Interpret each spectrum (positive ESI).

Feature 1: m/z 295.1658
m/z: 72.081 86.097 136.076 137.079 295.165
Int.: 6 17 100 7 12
H-Tyr-Leu-OH, CC(C)CC(NC(=O)C(N)Cc1ccc(O)cc1)C(=O)O or a close isomer (C15H22N2O4, [M+H]+). Likely class: Carboxylic acids and derivatives. Confidence 0.92. RT 8.1 min.
Structure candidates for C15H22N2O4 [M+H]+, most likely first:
H-Tyr-Leu-OH, CC(C)CC(NC(=O)C(N)Cc1ccc(O)cc1)C(=O)O (0.39)
H-Tyr-Ile-OH, CCC(C)C(NC(=O)C(N)Cc1ccc(O)cc1)C(=O)O (0.09)
something else (0.52)
Assigned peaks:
72.081: C4H10N+
86.097: C5H12N+
136.076: C8H10NO+ loss of C7H13NO3
295.165: precursor

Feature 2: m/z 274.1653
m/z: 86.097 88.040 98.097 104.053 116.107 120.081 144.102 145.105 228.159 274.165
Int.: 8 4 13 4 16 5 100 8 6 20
Formula only (level 4): C13H23NO5, [M+H]+. RT 8.2 min.
Assigned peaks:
86.097: C5H12N+ loss of C8H12O5
88.040: C3H6NO2+ loss of C10H18O3
98.097: C6H12N+ loss of C7H12O5
116.107: C6H14NO+ loss of C7H10O4
120.081: C8H10N+ loss of C5H14O5
144.102: C7H14NO2+ loss of C6H10O3
228.159: C12H22NO3+ loss of CH2O2
274.165: precursor

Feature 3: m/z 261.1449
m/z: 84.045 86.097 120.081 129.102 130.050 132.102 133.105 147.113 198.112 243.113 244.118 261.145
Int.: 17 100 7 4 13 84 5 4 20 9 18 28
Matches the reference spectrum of gamma-Glutamylleucine. Formula C11H20N2O5, ion [M+H]+, structure O=C(O)C(N)CCC(=O)NC(CC(C)C)C(=O)O. Stereochemistry is not determined. Belongs to Carboxylic acids and derivatives. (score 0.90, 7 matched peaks). RT 8.3 min.
Assigned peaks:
84.045: C4H6NO+ loss of C7H15NO4
86.097: C5H12N+ loss of C6H9NO5
130.050: C5H8NO3+ loss of C6H13NO2
132.102: C6H14NO2+ loss of C5H7NO3
198.112: C10H16NO3+ loss of CH5NO2
244.118: C11H18NO5+ loss of NH3
261.145: precursor

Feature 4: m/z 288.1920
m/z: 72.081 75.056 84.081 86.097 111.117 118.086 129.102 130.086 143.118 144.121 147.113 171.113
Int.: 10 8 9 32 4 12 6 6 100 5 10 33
Ion C13H26N3O4+, likely [M+H]+ of C13H25N3O4; structure open. Confidence 0.97. RT 8.3 min.
Structure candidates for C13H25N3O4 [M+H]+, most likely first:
Gly-Ile-Val, CCC(C)C(NC(=O)CN)C(=O)NC(C(=O)O)C(C)C (0.23)
Gly-Leu-Val, CC(C)CC(NC(=O)CN)C(=O)NC(C(=O)O)C(C)C (0.07)
something else (0.70)
Assigned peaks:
72.081: C4H10N+
75.056: C2H7N2O+
84.081: C5H10N+
86.097: C5H12N+
111.117: C8H15+ loss of C5H11N3O4
118.086: C5H12NO2+ loss of C8H14N2O2
129.102: C6H13N2O+ loss of C7H13NO3
130.086: C6H12NO2+ loss of C7H14N2O2
143.118: C7H15N2O+ loss of C6H11NO3
147.113: C6H15N2O2+ loss of C7H11NO2
171.113: C8H15N2O2+ loss of C5H11NO2

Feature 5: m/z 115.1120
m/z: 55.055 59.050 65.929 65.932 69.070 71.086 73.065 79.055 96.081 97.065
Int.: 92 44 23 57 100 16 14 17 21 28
Ion C7H15O+, likely [M+H]+ of C7H14O; structure open. Likely class: Organooxygen compounds. Confidence 0.95. RT 8.4 min.
Structure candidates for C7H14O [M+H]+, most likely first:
3-Methylhexanal, CCCC(C)CC=O (0.08)
4-methyl-2-hexanone, CCC(C)CC(C)=O (0.08)
Heptanal, CCCCCCC=O (0.07)
5-Methyl-2-hexanone, CC(=O)CCC(C)C (0.06)
heptan-2-one, CCCCCC(C)=O (0.06)
something else (0.65)
Assigned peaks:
55.055: C4H7+ loss of C3H8O
59.050: C3H7O+ loss of C4H8
69.070: C5H9+ loss of C2H6O
71.086: C5H11+ loss of C2H4O
73.065: C4H9O+ loss of C3H6

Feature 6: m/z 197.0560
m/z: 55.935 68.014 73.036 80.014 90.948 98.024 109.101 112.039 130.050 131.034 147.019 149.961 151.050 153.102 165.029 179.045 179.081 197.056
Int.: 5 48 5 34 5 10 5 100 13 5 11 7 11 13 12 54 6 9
Best ion formula, uncertain: C8H9N2O4+. Confidence 0.73. RT 8.4 min.
Assigned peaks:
68.014: C3H2NO+ loss of C5H7NO3
80.014: C4H2NO+ loss of C4H7NO3
98.024: C4H4NO2+ loss of C4H5NO2
112.039: C5H6NO2+ loss of C3H3NO2
130.050: C5H8NO3+ loss of C3HNO
131.034: C5H7O4+ loss of C3H2N2
151.050: C7H7N2O2+ loss of CH2O2
165.029: C7H5N2O3+ loss of CH4O
179.045: C8H7N2O3+ loss of H2O
197.056: precursor

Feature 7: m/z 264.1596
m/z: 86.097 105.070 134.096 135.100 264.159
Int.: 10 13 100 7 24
Best ion formula, uncertain: C15H22NO3+. Confidence 0.76. RT 8.5 min.
Assigned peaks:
86.097: C5H12N+ loss of C10H10O3
105.070: C8H9+ loss of C7H13NO3
134.096: C9H12N+ loss of C6H10O3
264.159: precursor

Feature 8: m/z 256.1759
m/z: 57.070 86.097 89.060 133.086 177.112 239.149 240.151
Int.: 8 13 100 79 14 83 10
pentaethylene glycol, OCCOCCOCCOCCOCCO; C10H22O6, [M+NH4]+. No standard was run. Likely class: Organooxygen compounds. Confidence 0.90. RT 8.5 min.
Structure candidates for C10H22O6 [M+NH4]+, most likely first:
pentaethylene glycol, OCCOCCOCCOCCOCCO (0.90)
something else (0.10)
Assigned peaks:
57.070: C4H9+ loss of C6H17NO6
89.060: C4H9O2+ (*CCOCCO)
133.086: C6H13O3+ (*CCOCCOCCO)
177.112: C8H17O4+ (*CCOCCOCCOCCO)
239.149: C10H23O6+ loss of NH3

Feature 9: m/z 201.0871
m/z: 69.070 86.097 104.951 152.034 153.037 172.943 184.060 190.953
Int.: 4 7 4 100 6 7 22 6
Ion formula C8H13N2O4+; adduct and structure open. Confidence 0.92. RT 8.6 min.
Assigned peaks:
69.070: C5H9+ loss of C3H4N2O4
86.097: C5H12N+ loss of C3HNO4
152.034: C7H6NO3+ loss of CH7NO
184.060: C8H10NO4+ loss of NH3

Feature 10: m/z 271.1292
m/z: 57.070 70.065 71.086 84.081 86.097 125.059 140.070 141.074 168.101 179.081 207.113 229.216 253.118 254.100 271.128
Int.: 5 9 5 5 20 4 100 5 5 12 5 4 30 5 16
Ion C12H19N2O5+, likely [M+H]+ of C12H18N2O5; structure open. Confidence 0.79. RT 8.8 min.
Assigned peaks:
57.070: C4H9+
70.065: C4H8N+
71.086: C5H11+
84.081: C5H10N+ loss of C7H9NO5
86.097: C5H12N+ loss of C7H7NO5
140.070: C7H10NO2+ loss of C5H9NO3
179.081: C9H11N2O2+ loss of C3H8O3
207.113: C11H15N2O2+ loss of CH2O2 + H2O
253.118: C12H17N2O4+ loss of H2O
271.128: precursor

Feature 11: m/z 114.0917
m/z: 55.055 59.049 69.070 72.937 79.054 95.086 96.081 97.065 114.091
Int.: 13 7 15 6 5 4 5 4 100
Ion formula C6H12NO+; adduct and structure open. Confidence 1.00. RT 8.9 min.
Assigned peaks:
55.055: C4H7+ loss of C2H5NO
59.049: C3H7O+ loss of C3H5N
69.070: C5H9+ loss of CH3NO
79.054: C6H7+ loss of H2O + NH3
96.081: C6H10N+ loss of H2O
97.065: C6H9O+ loss of NH3
114.091: precursor

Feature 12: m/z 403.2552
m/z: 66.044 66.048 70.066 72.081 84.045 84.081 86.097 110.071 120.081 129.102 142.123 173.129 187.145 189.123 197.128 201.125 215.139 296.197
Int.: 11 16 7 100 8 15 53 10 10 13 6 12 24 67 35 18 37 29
Ion C18H35N4O6+, likely [M+H]+ of C18H34N4O6; structure open. Confidence 0.97. RT 8.9 min.
Structure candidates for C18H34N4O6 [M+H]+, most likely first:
CC(C)CC(N)C(=O)NC(C(=O)NC(C(=O)NC(C)C(=O)O)C(C)C)C(C)O (in silico) (0.12)
CCC(C)C(N)C(=O)NC(C(=O)NC(C(=O)NC(C)C(=O)O)C(C)C)C(C)O (in silico) (0.03)
something else (0.85)
Assigned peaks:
70.066: C4H8N+
72.081: C4H10N+
84.045: C4H6NO+
84.081: C5H10N+
86.097: C5H12N+
110.071: C5H8N3+
120.081: C8H10N+
129.102: C6H13N2O+
142.123: C8H16NO+
173.129: C8H17N2O2+
187.145: C9H19N2O2+
189.123: C8H17N2O3+
197.128: C10H17N2O2+
201.125: C9H17N2O3+
215.139: C10H19N2O3+ loss of C8H16N2O3
296.197: C15H26N3O3+ loss of C3H9NO3

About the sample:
Organism: Pavona decussata
MS platform: ThermoTM Q-ExactiveTM mass spectrometer
Preparation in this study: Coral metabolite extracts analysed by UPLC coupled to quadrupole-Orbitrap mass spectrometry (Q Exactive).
Material: coral
Study: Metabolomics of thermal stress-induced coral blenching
